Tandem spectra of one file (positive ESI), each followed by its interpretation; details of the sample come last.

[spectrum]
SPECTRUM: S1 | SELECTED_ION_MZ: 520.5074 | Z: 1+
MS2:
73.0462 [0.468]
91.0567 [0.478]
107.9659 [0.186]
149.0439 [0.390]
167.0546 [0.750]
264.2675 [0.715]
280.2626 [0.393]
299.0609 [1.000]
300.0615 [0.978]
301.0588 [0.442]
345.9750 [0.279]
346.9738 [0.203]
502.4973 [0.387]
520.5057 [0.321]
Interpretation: Fragments are those of a ceramide. Mass fits Cer 18:1;O2/16:0, C34H67NO3, as [M+H-H2O]+. Observed at 11.9 min.
Assigned peaks: m/z 264.2675 C18H34N+; m/z 520.5057 precursor

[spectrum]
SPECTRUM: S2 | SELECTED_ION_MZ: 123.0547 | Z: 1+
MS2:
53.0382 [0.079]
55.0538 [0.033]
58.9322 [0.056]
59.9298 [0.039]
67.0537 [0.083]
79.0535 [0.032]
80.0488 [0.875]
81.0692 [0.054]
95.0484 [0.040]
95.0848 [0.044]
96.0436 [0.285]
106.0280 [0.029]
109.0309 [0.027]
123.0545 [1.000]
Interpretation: Tentative: Nicotinamide (C6H6N2O, [M+H]+), c1ncccc1C(N)=O, or a close isomer. Ambiguous: Isonicotinamide (NC(=O)c1ccncc1) fits too. Belongs to Organoheterocyclic compounds > Pyridines and derivatives. Observed at 12.1 min.
Assigned peaks: m/z 53.0382 C4H5+ loss of C2H2N2O; m/z 80.0488 C5H6N+ loss of HNCO; m/z 96.0436 C5H6NO+ loss of HCN; m/z 106.0280 C6H4NO+ loss of NH3; m/z 123.0545 precursor

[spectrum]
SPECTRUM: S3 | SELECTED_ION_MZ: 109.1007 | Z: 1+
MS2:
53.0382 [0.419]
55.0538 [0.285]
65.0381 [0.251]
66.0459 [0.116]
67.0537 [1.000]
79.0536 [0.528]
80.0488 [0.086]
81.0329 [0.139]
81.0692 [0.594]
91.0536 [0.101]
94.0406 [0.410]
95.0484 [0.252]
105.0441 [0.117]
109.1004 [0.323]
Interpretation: The ion is C8H13+. Observed at 11.8 min.
Assigned peaks: m/z 53.0382 C4H5+ loss of C4H8; m/z 55.0538 C4H7+ loss of C4H6; m/z 65.0381 C5H5+ loss of C3H8; m/z 67.0537 C5H7+ loss of C3H6; m/z 79.0536 C6H7+ loss of C2H6; m/z 81.0692 C6H9+ loss of C2H4; m/z 109.1004 precursor

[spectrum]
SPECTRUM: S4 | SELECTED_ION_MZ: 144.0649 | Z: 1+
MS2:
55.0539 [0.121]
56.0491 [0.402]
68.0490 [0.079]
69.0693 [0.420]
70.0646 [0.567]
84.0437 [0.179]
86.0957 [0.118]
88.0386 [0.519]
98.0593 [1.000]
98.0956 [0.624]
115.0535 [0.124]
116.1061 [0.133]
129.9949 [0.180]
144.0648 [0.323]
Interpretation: The ion is C6H10NO3+. Observed at 12.0 min.
Assigned peaks: m/z 55.0539 C4H7+ loss of C2H3NO3; m/z 56.0491 C3H6N+ loss of C3H4O3; m/z 68.0490 C4H6N+ loss of C2H4O3; m/z 69.0693 C5H9+ loss of CHNO3; m/z 70.0646 C4H8N+ loss of C2H2O3; m/z 84.0437 C4H6NO+ loss of C2H4O2; m/z 88.0386 C3H6NO2+ loss of C3H4O; m/z 98.0593 C5H8NO+ loss of CH2O2; m/z 144.0648 precursor

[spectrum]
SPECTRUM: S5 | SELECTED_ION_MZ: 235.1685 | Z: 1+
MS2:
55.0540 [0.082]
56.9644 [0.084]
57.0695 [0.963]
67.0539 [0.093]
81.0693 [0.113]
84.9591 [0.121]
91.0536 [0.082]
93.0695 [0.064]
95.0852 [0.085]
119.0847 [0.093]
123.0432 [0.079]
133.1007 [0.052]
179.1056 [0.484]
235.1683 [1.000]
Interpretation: The ion is C15H23O2+. Observed at 11.9 min.
Assigned peaks: m/z 55.0540 C4H7+; m/z 57.0695 C4H9+; m/z 67.0539 C5H7+; m/z 81.0693 C6H9+; m/z 91.0536 C7H7+; m/z 93.0695 C7H9+; m/z 95.0852 C7H11+; m/z 119.0847 C9H11+; m/z 123.0432 C7H7O2+; m/z 133.1007 C10H13+; m/z 179.1056 C11H15O2+ loss of C4H8; m/z 235.1683 precursor

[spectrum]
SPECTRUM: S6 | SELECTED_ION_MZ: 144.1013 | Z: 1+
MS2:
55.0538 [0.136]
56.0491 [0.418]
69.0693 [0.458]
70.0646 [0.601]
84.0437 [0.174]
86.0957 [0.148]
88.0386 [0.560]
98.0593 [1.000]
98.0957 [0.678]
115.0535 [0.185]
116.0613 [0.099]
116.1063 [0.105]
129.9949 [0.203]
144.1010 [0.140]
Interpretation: The ion is C7H14NO2+. Observed at 12.2 min.
Assigned peaks: m/z 55.0538 C4H7+ loss of C3H7NO2; m/z 56.0491 C3H6N+ loss of C4H8O2; m/z 69.0693 C5H9+ loss of C2H5NO2; m/z 70.0646 C4H8N+ loss of C3H6O2; m/z 84.0437 C4H6NO+ loss of C3H8O; m/z 86.0957 C5H12N+ loss of C2H2O2; m/z 88.0386 C3H6NO2+ loss of C4H8; m/z 98.0593 C5H8NO+ loss of C2H6O; m/z 98.0957 C6H12N+ loss of CH2O2; m/z 116.1063 C6H14NO+ loss of CO; m/z 144.1010 precursor

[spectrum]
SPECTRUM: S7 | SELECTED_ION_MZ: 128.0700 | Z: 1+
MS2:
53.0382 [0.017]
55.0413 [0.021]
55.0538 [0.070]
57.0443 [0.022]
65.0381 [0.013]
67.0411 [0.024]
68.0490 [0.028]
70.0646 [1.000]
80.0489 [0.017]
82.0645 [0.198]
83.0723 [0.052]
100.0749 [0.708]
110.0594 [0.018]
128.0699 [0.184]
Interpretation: The ion is C6H10NO2+. Observed at 11.9 min.
Assigned peaks: m/z 55.0538 C4H7+ loss of C2H3NO2; m/z 70.0646 C4H8N+ loss of C2H2O2; m/z 82.0645 C5H8N+ loss of CH2O2; m/z 100.0749 C5H10NO+ loss of CO; m/z 128.0699 precursor

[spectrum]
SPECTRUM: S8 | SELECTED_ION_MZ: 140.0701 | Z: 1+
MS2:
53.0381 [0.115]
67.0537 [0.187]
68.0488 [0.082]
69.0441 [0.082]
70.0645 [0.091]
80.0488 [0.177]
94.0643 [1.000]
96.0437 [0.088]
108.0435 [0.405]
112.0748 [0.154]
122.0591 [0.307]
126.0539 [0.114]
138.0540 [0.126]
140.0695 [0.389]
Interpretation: The ion is C7H10NO2+. Observed at 11.9 min.
Assigned peaks: m/z 53.0381 C4H5+ loss of C3H5NO2; m/z 67.0537 C5H7+ loss of C2H3NO2; m/z 68.0488 C4H6N+ loss of C3H4O2; m/z 70.0645 C4H8N+ loss of C3H2O2; m/z 80.0488 C5H6N+ loss of C2H4O2; m/z 94.0643 C6H8N+ loss of CH2O2; m/z 96.0437 C5H6NO+ loss of C2H4O; m/z 108.0435 C6H6NO+ loss of CH4O; m/z 112.0748 C6H10NO+ loss of CO; m/z 122.0591 C7H8NO+ loss of H2O; m/z 126.0539 C6H8NO2+ loss of CH2; m/z 140.0695 precursor

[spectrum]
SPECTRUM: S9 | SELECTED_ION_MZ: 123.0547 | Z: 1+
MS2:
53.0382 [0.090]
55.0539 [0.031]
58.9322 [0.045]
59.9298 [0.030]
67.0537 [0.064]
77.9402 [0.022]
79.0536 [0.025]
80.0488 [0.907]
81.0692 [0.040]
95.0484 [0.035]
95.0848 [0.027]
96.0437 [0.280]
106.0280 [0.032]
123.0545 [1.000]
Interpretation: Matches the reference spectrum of Nicotinamide. Formula C6H6N2O, ion [M+H]+, structure NC(=O)c1cccnc1. Compound class: Organoheterocyclic compounds > Pyridines and derivatives. Observed at 12.0 min.
Assigned peaks: m/z 53.0382 C4H5+ loss of C2H2N2O; m/z 80.0488 C5H6N+ loss of HNCO; m/z 96.0437 C5H6NO+ loss of HCN; m/z 106.0280 C6H4NO+ loss of NH3; m/z 123.0545 precursor

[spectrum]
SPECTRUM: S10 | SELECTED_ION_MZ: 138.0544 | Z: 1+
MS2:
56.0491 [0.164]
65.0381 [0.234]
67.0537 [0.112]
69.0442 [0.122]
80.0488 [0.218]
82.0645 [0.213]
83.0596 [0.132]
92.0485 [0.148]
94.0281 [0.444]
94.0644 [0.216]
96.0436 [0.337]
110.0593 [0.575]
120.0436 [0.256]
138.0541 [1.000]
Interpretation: The ion is C7H8NO2+. Observed at 11.9 min.
Assigned peaks: m/z 56.0491 C3H6N+ loss of C4H2O2; m/z 65.0381 C5H5+ loss of C2H3NO2; m/z 67.0537 C5H7+ loss of C2HNO2; m/z 80.0488 C5H6N+ loss of C2H2O2; m/z 82.0645 C5H8N+ loss of C2O2; m/z 92.0485 C6H6N+ loss of CH2O2; m/z 94.0281 C5H4NO+ loss of C2H4O; m/z 94.0644 C6H8N+ loss of CO2; m/z 96.0436 C5H6NO+ loss of C2H2O; m/z 110.0593 C6H8NO+ loss of CO; m/z 120.0436 C7H6NO+ loss of H2O; m/z 138.0541 precursor

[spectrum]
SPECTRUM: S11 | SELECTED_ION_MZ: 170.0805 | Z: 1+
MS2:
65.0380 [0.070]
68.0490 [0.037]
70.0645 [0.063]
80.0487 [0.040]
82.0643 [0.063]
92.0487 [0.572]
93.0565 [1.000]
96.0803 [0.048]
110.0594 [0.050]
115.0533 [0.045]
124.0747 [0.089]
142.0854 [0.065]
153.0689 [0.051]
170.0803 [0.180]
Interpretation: Likely formula C8H11NO3 ([M+H]+, ion C8H12NO3+). Observed at 11.9 min.
Assigned peaks: m/z 65.0380 C5H5+; m/z 70.0645 C4H8N+; m/z 82.0643 C5H8N+ loss of C3H4O3; m/z 92.0487 C6H6N+ loss of C2H6O3; m/z 93.0565 C6H7N+•; m/z 96.0803 C6H10N+ loss of C2H2O3; m/z 110.0594 C6H8NO+ loss of C2H4O2; m/z 124.0747 C7H10NO+ loss of CH2O2; m/z 142.0854 C7H12NO2+ loss of CO; m/z 170.0803 precursor
Structure candidates for C8H11NO3 [M+H]+, most likely first: pyridoxine, Cc1ncc(CO)c(CO)c1O (0.12); 2-hydroxy-1-[1-(2-hydroxyethyl)pyrrol-2-yl]ethanone, O=C(CO)c1cccn1CCO (0.06); 7-(hydroxymethyl)-2,3-dihydro-1H-pyrrolizine-1,2-diol, OCc1ccn2c1C(O)C(O)C2 (0.04); something else (0.78)

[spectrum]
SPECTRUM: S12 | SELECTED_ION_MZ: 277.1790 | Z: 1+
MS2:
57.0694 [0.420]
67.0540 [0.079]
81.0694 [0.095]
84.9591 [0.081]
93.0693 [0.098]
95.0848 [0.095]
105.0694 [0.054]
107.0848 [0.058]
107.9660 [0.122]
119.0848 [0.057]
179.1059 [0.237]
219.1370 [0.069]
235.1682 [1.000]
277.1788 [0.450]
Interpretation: The ion is C17H25O3+. Observed at 11.9 min.
Assigned peaks: m/z 57.0694 C4H9+; m/z 67.0540 C5H7+; m/z 81.0694 C6H9+; m/z 93.0693 C7H9+; m/z 95.0848 C7H11+; m/z 105.0694 C8H9+; m/z 107.0848 C8H11+; m/z 119.0848 C9H11+; m/z 179.1059 C11H15O2+ loss of C6H10O; m/z 219.1370 C14H19O2+ loss of C3H6O; m/z 235.1682 C15H23O2+ loss of C2H2O; m/z 277.1788 precursor

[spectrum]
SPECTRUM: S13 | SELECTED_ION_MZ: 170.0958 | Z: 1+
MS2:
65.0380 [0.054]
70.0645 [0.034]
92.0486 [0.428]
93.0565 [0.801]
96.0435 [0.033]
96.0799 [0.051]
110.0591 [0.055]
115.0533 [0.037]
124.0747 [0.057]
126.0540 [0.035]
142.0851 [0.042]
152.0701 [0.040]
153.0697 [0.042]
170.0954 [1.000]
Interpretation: The ion is C12H12N+. Likely class: Benzene and substituted derivatives. Observed at 11.8 min.
Assigned peaks: m/z 65.0380 C5H5+; m/z 70.0645 C4H8N+; m/z 92.0486 C6H6N+ loss of C6H6; m/z 93.0565 C6H7N+•; m/z 115.0533 C9H7+ loss of C3H5N; m/z 153.0697 C12H9+ loss of NH3; m/z 170.0954 precursor

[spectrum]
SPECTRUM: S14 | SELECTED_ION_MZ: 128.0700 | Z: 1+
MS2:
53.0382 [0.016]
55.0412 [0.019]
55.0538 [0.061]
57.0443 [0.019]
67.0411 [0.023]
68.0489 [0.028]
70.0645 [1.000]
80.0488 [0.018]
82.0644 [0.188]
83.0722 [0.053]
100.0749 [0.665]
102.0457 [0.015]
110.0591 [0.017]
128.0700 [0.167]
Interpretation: The ion is C6H10NO2+. Observed at 12.1 min.
Assigned peaks: m/z 55.0538 C4H7+ loss of C2H3NO2; m/z 70.0645 C4H8N+ loss of C2H2O2; m/z 82.0644 C5H8N+ loss of CH2O2; m/z 100.0749 C5H10NO+ loss of CO; m/z 128.0700 precursor
Structure candidates for C6H9NO2 [M+H]+, most likely first: 5,6,7,7a-tetrahydro-3H-pyrrolo[1,2-c][1,3]oxazol-1-one, O=C1OCN2CCCC12 (0.21); something else (0.79)

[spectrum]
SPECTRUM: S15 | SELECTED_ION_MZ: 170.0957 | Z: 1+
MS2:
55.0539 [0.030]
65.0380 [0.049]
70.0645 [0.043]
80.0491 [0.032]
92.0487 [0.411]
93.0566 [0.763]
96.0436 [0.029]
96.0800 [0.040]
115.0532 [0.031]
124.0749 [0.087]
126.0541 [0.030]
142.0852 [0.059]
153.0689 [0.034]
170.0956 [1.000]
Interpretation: The ion is C12H12N+. Likely class: Benzene and substituted derivatives. Observed at 12.0 min.
Assigned peaks: m/z 65.0380 C5H5+; m/z 70.0645 C4H8N+; m/z 80.0491 C5H6N+ loss of C7H6; m/z 92.0487 C6H6N+ loss of C6H6; m/z 93.0566 C6H7N+•; m/z 115.0532 C9H7+ loss of C3H5N; m/z 153.0689 C12H9+ loss of NH3; m/z 170.0956 precursor

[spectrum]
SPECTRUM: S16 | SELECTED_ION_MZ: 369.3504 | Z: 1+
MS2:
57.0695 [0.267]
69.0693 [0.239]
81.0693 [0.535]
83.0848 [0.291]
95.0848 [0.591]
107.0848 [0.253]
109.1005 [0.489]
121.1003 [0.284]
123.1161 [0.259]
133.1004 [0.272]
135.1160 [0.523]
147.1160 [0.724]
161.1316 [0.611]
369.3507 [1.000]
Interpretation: The ion is C27H45+. Likely class: Steroids and steroid derivatives. Observed at 11.9 min.
Assigned peaks: m/z 57.0695 C4H9+; m/z 69.0693 C5H9+; m/z 81.0693 C6H9+; m/z 83.0848 C6H11+; m/z 95.0848 C7H11+; m/z 107.0848 C8H11+; m/z 109.1005 C8H13+; m/z 121.1003 C9H13+; m/z 123.1161 C9H15+; m/z 133.1004 C10H13+; m/z 135.1160 C10H15+; m/z 147.1160 C11H15+; m/z 161.1316 C12H17+; m/z 369.3507 precursor

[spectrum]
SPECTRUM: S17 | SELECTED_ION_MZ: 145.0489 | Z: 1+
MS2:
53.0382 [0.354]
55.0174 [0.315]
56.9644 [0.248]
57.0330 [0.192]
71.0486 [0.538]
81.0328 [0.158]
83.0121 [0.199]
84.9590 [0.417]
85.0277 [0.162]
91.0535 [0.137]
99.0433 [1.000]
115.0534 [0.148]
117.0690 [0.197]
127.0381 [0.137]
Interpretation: The ion is C6H9O4+. Observed at 12.1 min.
Assigned peaks: m/z 53.0382 C4H5+ loss of C2H4O4; m/z 55.0174 C3H3O+ loss of C3H6O3; m/z 57.0330 C3H5O+ loss of C3H4O3; m/z 71.0486 C4H7O+ loss of C2H2O3; m/z 81.0328 C5H5O+ loss of CH2O2 + H2O; m/z 83.0121 C4H3O2+ loss of C2H6O2; m/z 85.0277 C4H5O2+ loss of C2H4O2; m/z 99.0433 C5H7O2+ loss of CH2O2; m/z 127.0381 C6H7O3+ loss of H2O

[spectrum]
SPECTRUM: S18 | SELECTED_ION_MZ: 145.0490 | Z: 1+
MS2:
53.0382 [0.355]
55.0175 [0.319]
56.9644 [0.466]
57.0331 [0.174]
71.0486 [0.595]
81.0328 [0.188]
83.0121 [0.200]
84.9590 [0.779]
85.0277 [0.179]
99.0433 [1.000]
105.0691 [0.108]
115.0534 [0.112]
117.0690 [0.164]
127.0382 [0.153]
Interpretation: The ion is C6H9O4+. Observed at 11.9 min.
Assigned peaks: m/z 53.0382 C4H5+ loss of C2H4O4; m/z 55.0175 C3H3O+ loss of C3H6O3; m/z 57.0331 C3H5O+ loss of C3H4O3; m/z 71.0486 C4H7O+ loss of C2H2O3; m/z 81.0328 C5H5O+ loss of CH2O2 + H2O; m/z 83.0121 C4H3O2+ loss of C2H6O2; m/z 85.0277 C4H5O2+ loss of C2H4O2; m/z 99.0433 C5H7O2+ loss of CH2O2; m/z 127.0382 C6H7O3+ loss of H2O

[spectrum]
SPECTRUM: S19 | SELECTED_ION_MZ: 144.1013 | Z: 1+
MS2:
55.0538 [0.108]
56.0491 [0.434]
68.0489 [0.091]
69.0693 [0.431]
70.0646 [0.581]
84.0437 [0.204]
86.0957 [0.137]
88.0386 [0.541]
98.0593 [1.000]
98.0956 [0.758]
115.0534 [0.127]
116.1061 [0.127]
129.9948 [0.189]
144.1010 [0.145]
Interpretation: The ion is C7H14NO2+. Observed at 11.9 min.
Assigned peaks: m/z 55.0538 C4H7+ loss of C3H7NO2; m/z 56.0491 C3H6N+ loss of C4H8O2; m/z 68.0489 C4H6N+ loss of C3H8O2; m/z 69.0693 C5H9+ loss of C2H5NO2; m/z 70.0646 C4H8N+ loss of C3H6O2; m/z 84.0437 C4H6NO+ loss of C3H8O; m/z 86.0957 C5H12N+ loss of C2H2O2; m/z 88.0386 C3H6NO2+ loss of C4H8; m/z 98.0593 C5H8NO+ loss of C2H6O; m/z 98.0956 C6H12N+ loss of CH2O2; m/z 116.1061 C6H14NO+ loss of CO; m/z 144.1010 precursor

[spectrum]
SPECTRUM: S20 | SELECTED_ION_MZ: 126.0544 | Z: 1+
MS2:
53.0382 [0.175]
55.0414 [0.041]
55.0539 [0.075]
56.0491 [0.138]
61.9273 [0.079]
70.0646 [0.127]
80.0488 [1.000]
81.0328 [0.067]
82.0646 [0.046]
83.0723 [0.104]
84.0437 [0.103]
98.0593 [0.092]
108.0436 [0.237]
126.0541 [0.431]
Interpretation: Likely formula C6H7NO2 ([M+H]+, ion C6H8NO2+). Observed at 12.0 min.
Assigned peaks: m/z 53.0382 C4H5+ loss of C2H3NO2; m/z 55.0539 C4H7+ loss of C2HNO2; m/z 56.0491 C3H6N+ loss of C3H2O2; m/z 70.0646 C4H8N+ loss of C2O2; m/z 80.0488 C5H6N+ loss of CH2O2; m/z 81.0328 C5H5O+ loss of CH3NO; m/z 82.0646 C5H8N+ loss of CO2; m/z 84.0437 C4H6NO+ loss of C2H2O; m/z 98.0593 C5H8NO+ loss of CO; m/z 108.0436 C6H6NO+ loss of H2O; m/z 126.0541 precursor
Structure candidates for C6H7NO2 [M+H]+, most likely first: 4-Aminocatechol, Nc1ccc(O)c(O)c1 (0.12); 4-iminocyclohexa-1,5-diene-1,3-diol, N=C1C=CC(O)=CC1O (0.04); 3-aminobenzene-1,2-diol, Nc1cccc(O)c1O (0.03); something else (0.81)

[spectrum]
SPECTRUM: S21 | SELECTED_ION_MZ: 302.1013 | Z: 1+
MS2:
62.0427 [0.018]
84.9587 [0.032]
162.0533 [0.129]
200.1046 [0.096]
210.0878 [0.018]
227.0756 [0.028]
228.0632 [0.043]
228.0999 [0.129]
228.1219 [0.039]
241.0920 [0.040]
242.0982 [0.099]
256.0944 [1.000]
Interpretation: Likely formula C16H15NO5 ([M+H]+, ion C16H16NO5+). Observed at 11.9 min.
Assigned peaks: m/z 162.0533 C9H8NO2+; m/z 200.1046 C13H14NO+; m/z 228.0632 C13H10NO3+ loss of C3H6O2; m/z 228.0999 C14H14NO2+ loss of C2H2O3; m/z 256.0944 C15H14NO3+ loss of CH2O2

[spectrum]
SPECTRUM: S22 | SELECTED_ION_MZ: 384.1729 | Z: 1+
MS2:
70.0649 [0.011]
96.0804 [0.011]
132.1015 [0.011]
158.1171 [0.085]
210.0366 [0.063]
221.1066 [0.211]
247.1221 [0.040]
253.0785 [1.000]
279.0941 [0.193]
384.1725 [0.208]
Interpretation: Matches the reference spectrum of Quetiapine. Formula C21H25N3O2S, ion [M+H]+, structure OCCOCCN1CCN(C2=Nc3ccccc3Sc3ccccc32)CC1. Class: Organoheterocyclic compounds > Benzothiazepines. Observed at 12.2 min.
Assigned peaks: m/z 158.1171 C8H16NO2+; m/z 210.0366 C13H8NS+ from *C1=Nc2ccccc2Sc2ccccc21; m/z 221.1066 C15H13N2+; m/z 247.1221 C17H15N2+; m/z 253.0785 C15H13N2S+; m/z 384.1725 precursor

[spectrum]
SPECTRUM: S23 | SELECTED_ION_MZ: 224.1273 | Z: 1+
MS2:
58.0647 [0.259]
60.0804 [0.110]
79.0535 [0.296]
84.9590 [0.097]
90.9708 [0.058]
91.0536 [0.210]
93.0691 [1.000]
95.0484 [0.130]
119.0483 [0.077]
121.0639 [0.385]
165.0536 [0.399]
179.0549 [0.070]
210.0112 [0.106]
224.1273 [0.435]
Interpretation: The ion is C12H18NO3+. Observed at 11.9 min.
Assigned peaks: m/z 58.0647 C3H8N+; m/z 60.0804 C3H10N+; m/z 79.0535 C6H7+; m/z 91.0536 C7H7+; m/z 93.0691 C7H9+; m/z 95.0484 C6H7O+; m/z 119.0483 C8H7O+; m/z 121.0639 C8H9O+; m/z 165.0536 C9H9O3+ loss of C3H9N; m/z 224.1273 precursor
Structure candidates for C12H18NO3 [M]+, most likely first: tyrosine betaine, C[N+](C)(C)C(Cc1ccc(O)cc1)C(=O)O (0.10); C[N+](C)(C)CC(OC(=O)O)c1ccccc1 (in silico) (0.05); something else (0.85)

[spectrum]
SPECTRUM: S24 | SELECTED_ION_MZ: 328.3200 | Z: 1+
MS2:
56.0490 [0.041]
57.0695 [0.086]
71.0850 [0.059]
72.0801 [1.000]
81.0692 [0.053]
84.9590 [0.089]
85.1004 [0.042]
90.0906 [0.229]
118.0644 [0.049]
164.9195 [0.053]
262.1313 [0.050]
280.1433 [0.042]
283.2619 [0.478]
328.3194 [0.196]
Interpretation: Likely formula C20H41NO2 ([M+H]+, ion C20H42NO2+). Likely class: Fatty Acyls. Observed at 11.8 min.
Assigned peaks: m/z 56.0490 C3H6N+; m/z 57.0695 C4H9+; m/z 71.0850 C5H11+; m/z 72.0801 C4H10N+; m/z 81.0692 C6H9+; m/z 85.1004 C6H13+; m/z 90.0906 C4H12NO+; m/z 283.2619 C18H35O2+ loss of C2H7N; m/z 328.3194 precursor
Structure candidates for C20H41NO2 [M+H]+, most likely first: 2-(dimethylamino)ethyl hexadecanoate, CCCCCCCCCCCCCCCC(=O)OCCN(C)C (0.16); 1-(dimethylamino)ethyl hexadecanoate, CCCCCCCCCCCCCCCC(=O)OC(C)N(C)C (0.09); something else (0.75)

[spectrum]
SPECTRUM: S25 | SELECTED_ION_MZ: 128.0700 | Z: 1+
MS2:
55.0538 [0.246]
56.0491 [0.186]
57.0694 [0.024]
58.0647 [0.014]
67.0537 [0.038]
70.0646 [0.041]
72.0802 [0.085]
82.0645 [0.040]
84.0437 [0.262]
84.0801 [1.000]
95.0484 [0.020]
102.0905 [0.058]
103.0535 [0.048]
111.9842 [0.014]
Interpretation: The ion is C6H10NO2+. Observed at 11.9 min.
Assigned peaks: m/z 55.0538 C4H7+ loss of C2H3NO2; m/z 56.0491 C3H6N+ loss of C3H4O2; m/z 70.0646 C4H8N+ loss of C2H2O2; m/z 72.0802 C4H10N+ loss of C2O2; m/z 82.0645 C5H8N+ loss of CH2O2; m/z 84.0437 C4H6NO+ loss of C2H4O; m/z 84.0801 C5H10N+ loss of CO2

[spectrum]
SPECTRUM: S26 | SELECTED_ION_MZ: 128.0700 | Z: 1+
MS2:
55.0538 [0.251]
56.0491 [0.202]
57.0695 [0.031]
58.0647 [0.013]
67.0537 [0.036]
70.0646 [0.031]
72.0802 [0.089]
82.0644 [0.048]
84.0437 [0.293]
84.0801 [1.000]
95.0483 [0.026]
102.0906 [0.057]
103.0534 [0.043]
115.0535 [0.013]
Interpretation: The ion is C6H10NO2+. Observed at 11.9 min.
Assigned peaks: m/z 55.0538 C4H7+ loss of C2H3NO2; m/z 56.0491 C3H6N+ loss of C3H4O2; m/z 72.0802 C4H10N+ loss of C2O2; m/z 82.0644 C5H8N+ loss of CH2O2; m/z 84.0437 C4H6NO+ loss of C2H4O; m/z 84.0801 C5H10N+ loss of CO2

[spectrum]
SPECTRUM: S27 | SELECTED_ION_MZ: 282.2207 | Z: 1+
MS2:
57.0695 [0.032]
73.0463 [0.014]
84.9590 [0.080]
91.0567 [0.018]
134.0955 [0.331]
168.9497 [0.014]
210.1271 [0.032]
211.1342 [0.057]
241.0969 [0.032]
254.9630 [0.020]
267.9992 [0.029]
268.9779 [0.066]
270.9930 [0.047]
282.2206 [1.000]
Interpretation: The ion is C20H28N+. Likely class: Benzene and substituted derivatives. Observed at 11.9 min.
Assigned peaks: m/z 57.0695 C4H9+; m/z 134.0955 C9H12N+; m/z 210.1271 C15H16N+ loss of C5H12; m/z 211.1342 C15H17N+•; m/z 282.2206 precursor
Structure candidates for C20H27N [M+H]+, most likely first: N-phenyl-4-(2,4,4-trimethylpentan-2-yl)aniline, CC(C)(C)CC(C)(C)c1ccc(Nc2ccccc2)cc1 (0.14); DBDPA, CC(C)(C)c1ccc(Nc2ccc(C(C)(C)C)cc2)cc1 (0.04); something else (0.82)

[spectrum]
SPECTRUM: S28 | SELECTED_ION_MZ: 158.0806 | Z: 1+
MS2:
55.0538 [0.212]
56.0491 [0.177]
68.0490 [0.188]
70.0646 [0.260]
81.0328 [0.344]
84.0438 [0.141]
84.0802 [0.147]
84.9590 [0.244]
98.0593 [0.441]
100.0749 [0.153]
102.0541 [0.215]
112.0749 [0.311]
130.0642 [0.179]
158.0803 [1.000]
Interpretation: Likely formula C7H11NO3 ([M+H]+, ion C7H12NO3+). Observed at 11.9 min.
Assigned peaks: m/z 55.0538 C4H7+; m/z 56.0491 C3H6N+; m/z 68.0490 C4H6N+ loss of C3H6O3; m/z 70.0646 C4H8N+ loss of C3H4O3; m/z 81.0328 C5H5O+ loss of C2H7NO2; m/z 84.0438 C4H6NO+ loss of C3H6O2; m/z 84.0802 C5H10N+ loss of C2H2O3; m/z 98.0593 C5H8NO+ loss of C2H4O2; m/z 100.0749 C5H10NO+ loss of C2H2O2; m/z 102.0541 C4H8NO2+ loss of C3H4O; m/z 112.0749 C6H10NO+ loss of CH2O2; m/z 158.0803 precursor

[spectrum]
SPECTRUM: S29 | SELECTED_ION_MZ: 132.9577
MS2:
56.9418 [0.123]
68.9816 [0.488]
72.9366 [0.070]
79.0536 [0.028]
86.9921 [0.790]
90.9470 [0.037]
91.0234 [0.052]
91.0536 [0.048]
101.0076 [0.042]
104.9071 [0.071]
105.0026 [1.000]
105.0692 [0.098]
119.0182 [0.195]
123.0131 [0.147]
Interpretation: Unassigned. Observed at 11.8 min.

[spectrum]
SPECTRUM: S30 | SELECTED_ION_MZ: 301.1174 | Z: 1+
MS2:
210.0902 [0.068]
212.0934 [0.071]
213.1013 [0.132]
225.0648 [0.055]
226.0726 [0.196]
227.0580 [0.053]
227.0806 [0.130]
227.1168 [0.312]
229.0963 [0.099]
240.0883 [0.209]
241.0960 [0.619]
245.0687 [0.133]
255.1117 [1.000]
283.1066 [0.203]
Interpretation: Likely formula C16H16N2O4 ([M+H]+, ion C16H17N2O4+). Observed at 11.9 min.
Assigned peaks: m/z 210.0902 C14H12NO+ loss of C2H5NO3; m/z 213.1013 C13H13N2O+ loss of C3H4O3; m/z 225.0648 C13H9N2O2+ loss of C3H8O2; m/z 226.0726 C13H10N2O2+•; m/z 227.0806 C13H11N2O2+ loss of C3H6O2; m/z 227.1168 C14H15N2O+ loss of C2H2O3; m/z 229.0963 C13H13N2O2+ loss of C3H4O2; m/z 240.0883 C14H12N2O2+•; m/z 241.0960 C14H13N2O2+ loss of C2H4O2; m/z 255.1117 C15H15N2O2+ loss of CH2O2; m/z 283.1066 C16H15N2O3+ loss of H2O

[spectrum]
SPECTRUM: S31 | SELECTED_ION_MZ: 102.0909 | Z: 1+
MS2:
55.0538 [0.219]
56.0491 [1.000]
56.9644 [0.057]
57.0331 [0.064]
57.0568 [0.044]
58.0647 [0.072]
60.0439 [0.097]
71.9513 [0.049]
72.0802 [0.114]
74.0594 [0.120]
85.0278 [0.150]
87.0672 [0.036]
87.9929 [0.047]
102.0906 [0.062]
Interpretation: The ion is C5H12NO+. Observed at 11.9 min.
Assigned peaks: m/z 55.0538 C4H7+ loss of CH5NO; m/z 56.0491 C3H6N+ loss of C2H6O; m/z 57.0331 C3H5O+ loss of C2H7N; m/z 58.0647 C3H8N+ loss of C2H4O; m/z 60.0439 C2H6NO+ loss of C3H6; m/z 72.0802 C4H10N+ loss of CH2O; m/z 74.0594 C3H8NO+ loss of C2H4; m/z 102.0906 precursor

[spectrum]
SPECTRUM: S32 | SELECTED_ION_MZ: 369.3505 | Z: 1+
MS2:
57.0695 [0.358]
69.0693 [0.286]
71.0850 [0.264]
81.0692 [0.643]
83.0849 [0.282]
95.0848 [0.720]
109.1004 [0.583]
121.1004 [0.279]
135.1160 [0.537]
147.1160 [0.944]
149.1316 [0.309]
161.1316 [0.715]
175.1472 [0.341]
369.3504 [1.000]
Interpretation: The ion is C27H45+. Likely class: Steroids and steroid derivatives. Observed at 12.1 min.
Assigned peaks: m/z 57.0695 C4H9+; m/z 69.0693 C5H9+; m/z 71.0850 C5H11+; m/z 81.0692 C6H9+; m/z 83.0849 C6H11+; m/z 95.0848 C7H11+; m/z 109.1004 C8H13+; m/z 121.1004 C9H13+; m/z 135.1160 C10H15+; m/z 147.1160 C11H15+; m/z 149.1316 C11H17+; m/z 161.1316 C12H17+; m/z 175.1472 C13H19+; m/z 369.3504 precursor

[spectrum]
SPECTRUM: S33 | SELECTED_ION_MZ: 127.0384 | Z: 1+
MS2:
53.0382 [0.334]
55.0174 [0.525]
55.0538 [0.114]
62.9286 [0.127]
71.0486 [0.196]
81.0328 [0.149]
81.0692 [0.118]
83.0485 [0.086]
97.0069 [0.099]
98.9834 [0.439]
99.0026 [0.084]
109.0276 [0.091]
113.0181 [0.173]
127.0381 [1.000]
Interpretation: The ion is C6H7O3+. Observed at 12.1 min.
Assigned peaks: m/z 53.0382 C4H5+ loss of C2H2O3; m/z 55.0174 C3H3O+ loss of C3H4O2; m/z 55.0538 C4H7+ loss of C2O3; m/z 71.0486 C4H7O+ loss of C2O2; m/z 81.0328 C5H5O+ loss of CH2O2; m/z 83.0485 C5H7O+ loss of CO2; m/z 109.0276 C6H5O2+ loss of H2O; m/z 127.0381 precursor

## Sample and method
Species: Homo sapiens
Acquired on: Orbitrap Fusion Lumos
Method: C18 HSS T3, positive mode
Material: plasma (NIST SRM 1950)
Extract: cold ethanol protein precipitation
Data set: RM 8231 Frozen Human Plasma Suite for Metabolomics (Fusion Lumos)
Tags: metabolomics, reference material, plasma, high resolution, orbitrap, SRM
